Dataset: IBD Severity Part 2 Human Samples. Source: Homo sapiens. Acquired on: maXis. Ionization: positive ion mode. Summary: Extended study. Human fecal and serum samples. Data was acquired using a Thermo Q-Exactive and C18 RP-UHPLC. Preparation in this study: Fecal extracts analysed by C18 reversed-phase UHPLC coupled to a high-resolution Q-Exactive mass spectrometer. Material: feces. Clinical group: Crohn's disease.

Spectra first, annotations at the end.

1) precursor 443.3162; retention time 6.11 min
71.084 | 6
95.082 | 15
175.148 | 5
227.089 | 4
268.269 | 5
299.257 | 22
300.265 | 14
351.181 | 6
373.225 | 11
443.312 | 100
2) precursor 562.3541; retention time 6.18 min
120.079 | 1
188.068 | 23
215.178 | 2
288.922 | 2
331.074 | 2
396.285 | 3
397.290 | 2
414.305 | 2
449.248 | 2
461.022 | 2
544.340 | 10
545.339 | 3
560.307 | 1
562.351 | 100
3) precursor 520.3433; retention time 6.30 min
64.976 | 4
86.096 | 12 [C5H12N+]
104.106 | 27 [C5H14NO+]
125.000 | 9 [C2H6O4P+]
184.073 | 100 [C5H15NO4P+]
259.117 | 7
431.254 | 5 [C22H40O6P+ loss of C4H11NO]
449.255 | 5
461.255 | 6
475.306 | 9
491.301 | 4
492.308 | 5 [C24H47NO7P+ loss of C2H4]
502.328 | 11 [C26H49NO6P+ loss of H2O]
4) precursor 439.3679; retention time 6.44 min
112.087 | 24 [C5H10N3+]
115.085 | 5 [C5H11N2O+]
116.069 | 25 [C5H10NO2+]
117.072 | 5
123.114 | 6
130.096 | 15 [C5H12N3O+]
135.115 | 6
141.063 | 4
157.106 | 4 [C6H13N4O+]
158.092 | 57 [C6H12N3O2+]
159.075 | 6 [C6H11N2O3+]
159.095 | 4
175.117 | 17 [C6H15N4O2+]
254.203 | 5
265.253 | 4
307.914 | 4
311.183 | 6
317.198 | 5
329.189 | 9
338.229 | 4
347.211 | 5
379.327 | 6 [C23H43N2O2+ loss of CH4N2O]
380.317 | 36
381.322 | 9
402.159 | 4
422.337 | 5 [C24H44N3O3+ loss of NH3]
439.364 | 100 [precursor]
5) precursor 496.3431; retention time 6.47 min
86.095 | 8 [C5H12N+]
104.107 | 29 [C5H14NO+]
125.000 | 8
166.060 | 4
167.979 | 4
184.072 | 100 [C5H15NO4P+]
258.105 | 4
272.166 | 4
313.280 | 13
356.261 | 7
423.269 | 4
431.154 | 5
478.338 | 7

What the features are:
1 (443.3162): No confident match or formula.
2 (562.3541): No confident match or formula.
3 (520.3433): Lipid: LPC 18:2 (C26H50NO7P, [M+H]+). Double-bond position and branching are not determined.
4 (439.3679): C24H47N4O3+; most likely C24H46N4O3 as [M+H]+. No structure assigned. Class: Carboxylic acids and derivatives.
5 (496.3431): Fragments are those of a lysophosphatidylcholine. Mass fits LPC 16:0, C24H50NO7P, as [M+H]+. The spectrum gives chain length, not branching or attachment site.
